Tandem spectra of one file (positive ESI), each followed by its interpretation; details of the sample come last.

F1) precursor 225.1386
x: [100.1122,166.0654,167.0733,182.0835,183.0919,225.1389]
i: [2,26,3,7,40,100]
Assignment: C15H17N2+; most likely C15H16N2 as [M+H]+. No structure assigned. (p = 0.99). RT 744 s.
Assigned peaks: 225.1389 = C15H17N2+ precursor; 183.0919 = C12H11N2+ (loss of C3H6); 182.0835 = C12H10N2+•; 166.0654 = C12H8N+ (loss of C3H9N)

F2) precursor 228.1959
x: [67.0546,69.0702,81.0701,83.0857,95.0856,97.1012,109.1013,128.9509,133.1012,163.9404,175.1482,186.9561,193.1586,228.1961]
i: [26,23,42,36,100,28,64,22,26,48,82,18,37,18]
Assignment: The ion is C13H26NO2+. Likely class: Fatty Acyls. (p = 1.00). RT 525 s.
Assigned peaks: 228.1961 = C13H26NO2+ precursor; 193.1586 = C13H21O+ (loss of H2O + NH3); 175.1482 = C13H19+ (loss of 2 H2O + NH3); 133.1012 = C10H13+ (loss of C3H13NO2); 109.1013 = C8H13+; 97.1012 = C7H13+; 95.0856 = C7H11+; 83.0857 = C6H11+; 81.0701 = C6H9+; 69.0702 = C5H9+; 67.0546 = C5H7+

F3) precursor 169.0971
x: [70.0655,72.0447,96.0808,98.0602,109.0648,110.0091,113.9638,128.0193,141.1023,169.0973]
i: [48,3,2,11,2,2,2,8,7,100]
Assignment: The ion is C8H13N2O2+. Likely class: Carboxylic acids and derivatives. (p = 1.00). RT 61 s.
Assigned peaks: 169.0973 = C8H13N2O2+ precursor; 141.1023 = C7H13N2O+ (loss of CO); 109.0648 = C7H9O+ (loss of CH4N2O); 98.0602 = C5H8NO+ (loss of C3H5NO); 96.0808 = C6H10N+ (loss of C2H3NO2); 72.0447 = C3H6NO+ (loss of C5H7NO); 70.0655 = C4H8N+ (loss of C4H5NO2)

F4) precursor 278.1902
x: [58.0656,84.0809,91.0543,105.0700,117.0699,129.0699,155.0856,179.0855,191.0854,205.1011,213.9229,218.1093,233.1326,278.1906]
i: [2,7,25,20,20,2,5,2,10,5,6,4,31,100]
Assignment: Putatively Amitriptyline (C20H23N, [M+H]+): CN(C)CCC=C1c2ccccc2CCc2ccccc21. Class: Benzenoids > Dibenzocycloheptenes. RT 425 s.
Assigned peaks: 278.1906 = C20H24N+ precursor; 233.1326 = C18H17+ (loss of C2H7N); 218.1093 = C17H14+•; 205.1011 = C16H13+ (piece *C=C1c2ccccc2CCc2ccccc21); 191.0854 = C15H11+ (loss of C5H13N); 179.0855 = C14H11+ (loss of C6H13N); 155.0856 = C12H11+; 129.0699 = C10H9+; 117.0699 = C9H9+; 105.0700 = C8H9+; 91.0543 = C7H7+ benzyl/tropylium; 84.0809 = C5H10N+; 58.0656 = C3H8N+ dimethyliminium

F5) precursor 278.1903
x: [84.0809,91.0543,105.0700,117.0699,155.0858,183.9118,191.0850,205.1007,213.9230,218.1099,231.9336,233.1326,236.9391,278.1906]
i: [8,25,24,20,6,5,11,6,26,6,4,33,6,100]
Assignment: The ion is C20H24N+. Likely class: Dibenzocycloheptenes. (p = 1.00). RT 440 s.
Assigned peaks: 278.1906 = C20H24N+ precursor; 233.1326 = C18H17+ (loss of C2H7N); 218.1099 = C17H14+•; 205.1007 = C16H13+ (loss of C4H11N); 191.0850 = C15H11+ (loss of C5H13N); 155.0858 = C12H11+; 117.0699 = C9H9+; 105.0700 = C8H9+; 91.0543 = C7H7+; 84.0809 = C5H10N+

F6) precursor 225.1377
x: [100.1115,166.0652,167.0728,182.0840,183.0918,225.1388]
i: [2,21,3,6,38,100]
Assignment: C15H17N2+; most likely C15H16N2 as [M+H]+. No structure assigned. (p = 0.99). RT 734 s.
Assigned peaks: 225.1388 = C15H17N2+ precursor; 183.0918 = C12H11N2+ (loss of C3H6); 182.0840 = C12H10N2+•; 166.0652 = C12H8N+ (loss of C3H9N)

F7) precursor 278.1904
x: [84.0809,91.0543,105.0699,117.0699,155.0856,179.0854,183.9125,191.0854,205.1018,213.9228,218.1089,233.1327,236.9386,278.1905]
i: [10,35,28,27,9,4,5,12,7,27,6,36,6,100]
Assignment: The ion is C20H24N+. Likely class: Dibenzocycloheptenes. (p = 1.00). RT 410 s.
Assigned peaks: 278.1905 = C20H24N+ precursor; 233.1327 = C18H17+ (loss of C2H7N); 218.1089 = C17H14+•; 205.1018 = C16H13+ (loss of C4H11N); 191.0854 = C15H11+ (loss of C5H13N); 179.0854 = C14H11+ (loss of C6H13N); 155.0856 = C12H11+; 117.0699 = C9H9+; 105.0699 = C8H9+; 91.0543 = C7H7+; 84.0809 = C5H10N+

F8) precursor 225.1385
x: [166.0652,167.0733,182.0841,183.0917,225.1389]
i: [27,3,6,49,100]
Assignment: C15H17N2+; most likely C15H16N2 as [M+H]+. No structure assigned. (p = 0.99). RT 728 s.
Assigned peaks: 225.1389 = C15H17N2+ precursor; 183.0917 = C12H11N2+ (loss of C3H6); 182.0841 = C12H10N2+•; 166.0652 = C12H8N+ (loss of C3H9N)

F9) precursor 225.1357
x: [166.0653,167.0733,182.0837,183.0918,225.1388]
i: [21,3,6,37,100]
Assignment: Unassigned. RT 757 s.

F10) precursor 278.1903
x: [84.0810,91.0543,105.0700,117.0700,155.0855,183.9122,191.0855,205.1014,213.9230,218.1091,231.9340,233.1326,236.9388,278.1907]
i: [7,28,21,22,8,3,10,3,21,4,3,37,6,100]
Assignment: The ion is C20H24N+. Likely class: Dibenzocycloheptenes. (p = 1.00). RT 435 s.
Assigned peaks: 278.1907 = C20H24N+ precursor; 233.1326 = C18H17+ (loss of C2H7N); 218.1091 = C17H14+•; 205.1014 = C16H13+ (loss of C4H11N); 191.0855 = C15H11+ (loss of C5H13N); 155.0855 = C12H11+; 117.0700 = C9H9+; 105.0700 = C8H9+; 91.0543 = C7H7+; 84.0810 = C5H10N+

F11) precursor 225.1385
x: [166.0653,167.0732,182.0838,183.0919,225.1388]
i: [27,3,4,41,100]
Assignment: C15H17N2+; most likely C15H16N2 as [M+H]+. No structure assigned. (p = 0.99). RT 739 s.
Assigned peaks: 225.1388 = C15H17N2+ precursor; 183.0919 = C12H11N2+ (loss of C3H6); 182.0838 = C12H10N2+•; 166.0653 = C12H8N+ (loss of C3H9N)

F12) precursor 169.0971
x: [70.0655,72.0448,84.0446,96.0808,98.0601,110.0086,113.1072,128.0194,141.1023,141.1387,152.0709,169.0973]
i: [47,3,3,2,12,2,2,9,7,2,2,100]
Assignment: The ion is C8H13N2O2+. Likely class: Carboxylic acids and derivatives. (p = 1.00). RT 97 s.
Assigned peaks: 169.0973 = C8H13N2O2+ precursor; 152.0709 = C8H10NO2+ (loss of NH3); 141.1023 = C7H13N2O+ (loss of CO); 113.1072 = C6H13N2+ (loss of C2O2); 98.0601 = C5H8NO+ (loss of C3H5NO); 96.0808 = C6H10N+ (loss of C2H3NO2); 84.0446 = C4H6NO+ (loss of C4H7NO); 72.0448 = C3H6NO+ (loss of C5H7NO); 70.0655 = C4H8N+ (loss of C4H5NO2)

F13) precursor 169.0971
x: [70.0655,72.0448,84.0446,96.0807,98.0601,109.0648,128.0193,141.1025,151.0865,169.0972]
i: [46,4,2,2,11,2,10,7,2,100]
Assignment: The ion is C8H13N2O2+. Likely class: Carboxylic acids and derivatives. (p = 1.00). RT 123 s.
Assigned peaks: 169.0972 = C8H13N2O2+ precursor; 151.0865 = C8H11N2O+ (loss of H2O); 141.1025 = C7H13N2O+ (loss of CO); 109.0648 = C7H9O+ (loss of CH4N2O); 98.0601 = C5H8NO+ (loss of C3H5NO); 96.0807 = C6H10N+ (loss of C2H3NO2); 84.0446 = C4H6NO+ (loss of C4H7NO); 72.0448 = C3H6NO+ (loss of C5H7NO); 70.0655 = C4H8N+ (loss of C4H5NO2)

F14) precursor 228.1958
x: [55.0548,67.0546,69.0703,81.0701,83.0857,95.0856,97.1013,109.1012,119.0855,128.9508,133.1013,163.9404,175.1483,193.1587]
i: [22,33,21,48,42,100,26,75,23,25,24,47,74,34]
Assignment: The ion is C13H26NO2+. Likely class: Fatty Acyls. (p = 1.00). RT 520 s.
Assigned peaks: 193.1587 = C13H21O+ (loss of H2O + NH3); 175.1483 = C13H19+ (loss of 2 H2O + NH3); 133.1013 = C10H13+ (loss of C3H13NO2); 119.0855 = C9H11+; 109.1012 = C8H13+; 97.1013 = C7H13+; 95.0856 = C7H11+; 83.0857 = C6H11+; 81.0701 = C6H9+; 69.0703 = C5H9+; 67.0546 = C5H7+; 55.0548 = C4H7+

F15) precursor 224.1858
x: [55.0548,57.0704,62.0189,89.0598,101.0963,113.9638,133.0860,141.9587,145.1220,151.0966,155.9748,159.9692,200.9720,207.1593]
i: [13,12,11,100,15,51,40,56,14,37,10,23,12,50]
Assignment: Triethylene glycol monobutyl ether, CCCCOCCOCCOCCO; C10H22O4, [M+NH4]+. No standard was run. Likely class: Organooxygen compounds. (p = 0.99). RT 330 s.
Structure candidates for C10H22O4 [M+NH4]+, most likely first: Triethylene glycol monobutyl ether, CCCCOCCOCCOCCO 0.99; something else 0.01
Assigned peaks: 207.1593 = C10H23O4+ (loss of NH3); 151.0966 = C6H15O4+ (piece *OCCOCCOCCO); 145.1220 = C8H17O2+ (piece *CCOCCOCCCC); 101.0963 = C6H13O+ (piece *CCOCCCC); 89.0598 = C4H9O2+ (piece *CCOCCO); 57.0704 = C4H9+ (piece *CCCC); 55.0548 = C4H7+

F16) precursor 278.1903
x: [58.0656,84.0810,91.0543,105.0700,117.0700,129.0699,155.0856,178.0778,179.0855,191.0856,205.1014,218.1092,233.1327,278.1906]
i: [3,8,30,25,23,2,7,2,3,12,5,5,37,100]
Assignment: [M+H]+ of Amitriptyline (C20H23N); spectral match. CN(C)CCC=C1c2ccccc2CCc2ccccc21. Compound class: Dibenzocycloheptenes. RT 420 s.
Assigned peaks: 278.1906 = C20H24N+ precursor; 233.1327 = C18H17+ (loss of C2H7N); 218.1092 = C17H14+•; 205.1014 = C16H13+ (piece *C=C1c2ccccc2CCc2ccccc21); 191.0856 = C15H11+ (loss of C5H13N); 179.0855 = C14H11+ (loss of C6H13N); 155.0856 = C12H11+; 129.0699 = C10H9+; 117.0700 = C9H9+; 105.0700 = C8H9+; 91.0543 = C7H7+ benzyl/tropylium; 84.0810 = C5H10N+; 58.0656 = C3H8N+ dimethyliminium

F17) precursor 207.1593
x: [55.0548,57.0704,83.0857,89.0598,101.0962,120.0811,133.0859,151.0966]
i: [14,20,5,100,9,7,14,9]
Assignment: The ion is C10H23O4+. Likely class: Organooxygen compounds. (p = 1.00). RT 325 s.
Assigned peaks: 151.0966 = C6H15O4+ (loss of C4H8); 133.0859 = C6H13O3+ (loss of C4H10O); 101.0962 = C6H13O+; 89.0598 = C4H9O2+; 83.0857 = C6H11+; 57.0704 = C4H9+; 55.0548 = C4H7+

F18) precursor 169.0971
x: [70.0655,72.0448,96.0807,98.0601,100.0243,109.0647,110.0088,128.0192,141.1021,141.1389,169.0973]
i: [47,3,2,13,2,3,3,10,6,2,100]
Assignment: The ion is C8H13N2O2+. Likely class: Carboxylic acids and derivatives. (p = 1.00). RT 189 s.
Assigned peaks: 169.0973 = C8H13N2O2+ precursor; 141.1021 = C7H13N2O+ (loss of CO); 109.0647 = C7H9O+ (loss of CH4N2O); 98.0601 = C5H8NO+ (loss of C3H5NO); 96.0807 = C6H10N+ (loss of C2H3NO2); 72.0448 = C3H6NO+ (loss of C5H7NO); 70.0655 = C4H8N+ (loss of C4H5NO2)

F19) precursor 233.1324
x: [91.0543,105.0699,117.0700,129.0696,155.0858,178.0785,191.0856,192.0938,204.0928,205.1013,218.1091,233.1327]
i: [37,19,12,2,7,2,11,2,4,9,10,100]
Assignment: The ion is C18H17+. (p = 1.00). RT 413 s.
Assigned peaks: 233.1327 = C18H17+ precursor; 218.1091 = C17H14+•; 205.1013 = C16H13+ (loss of C2H4); 204.0928 = C16H12+•; 191.0856 = C15H11+ (loss of C3H6); 155.0858 = C12H11+ (loss of C6H6); 129.0696 = C10H9+; 117.0700 = C9H9+; 105.0699 = C8H9+; 91.0543 = C7H7+

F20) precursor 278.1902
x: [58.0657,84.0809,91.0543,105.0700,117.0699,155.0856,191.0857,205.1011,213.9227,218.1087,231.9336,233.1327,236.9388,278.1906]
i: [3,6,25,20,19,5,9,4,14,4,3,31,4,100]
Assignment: The ion is C20H24N+. Likely class: Dibenzocycloheptenes. (p = 1.00). RT 430 s.
Assigned peaks: 278.1906 = C20H24N+ precursor; 233.1327 = C18H17+ (loss of C2H7N); 218.1087 = C17H14+•; 205.1011 = C16H13+ (loss of C4H11N); 191.0857 = C15H11+ (loss of C5H13N); 155.0856 = C12H11+; 117.0699 = C9H9+; 105.0700 = C8H9+; 91.0543 = C7H7+; 84.0809 = C5H10N+; 58.0657 = C3H8N+

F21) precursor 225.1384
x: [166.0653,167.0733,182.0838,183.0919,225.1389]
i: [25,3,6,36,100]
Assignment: C15H17N2+; most likely C15H16N2 as [M+H]+. No structure assigned. (p = 0.99). RT 785 s.
Assigned peaks: 225.1389 = C15H17N2+ precursor; 183.0919 = C12H11N2+ (loss of C3H6); 182.0838 = C12H10N2+•; 166.0653 = C12H8N+ (loss of C3H9N)

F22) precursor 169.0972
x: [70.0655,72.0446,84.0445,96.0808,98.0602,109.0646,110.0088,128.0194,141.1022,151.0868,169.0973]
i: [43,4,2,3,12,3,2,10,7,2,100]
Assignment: The ion is C8H13N2O2+. Likely class: Carboxylic acids and derivatives. (p = 1.00). RT 184 s.
Assigned peaks: 169.0973 = C8H13N2O2+ precursor; 151.0868 = C8H11N2O+ (loss of H2O); 141.1022 = C7H13N2O+ (loss of CO); 109.0646 = C7H9O+ (loss of CH4N2O); 98.0602 = C5H8NO+ (loss of C3H5NO); 96.0808 = C6H10N+ (loss of C2H3NO2); 84.0445 = C4H6NO+ (loss of C4H7NO); 72.0446 = C3H6NO+ (loss of C5H7NO); 70.0655 = C4H8N+ (loss of C4H5NO2)

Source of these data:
MS platform: Q Exactive
Preparation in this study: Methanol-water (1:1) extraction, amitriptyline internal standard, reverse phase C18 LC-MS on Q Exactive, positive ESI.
Setting: anaerobic
Run type: standard
Extract: methanol-water (1:1)
Method: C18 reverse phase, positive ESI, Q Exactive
Medium: diluted BHI
Material: Phloretin
Data set: Bacteroides thetaiotaomicron
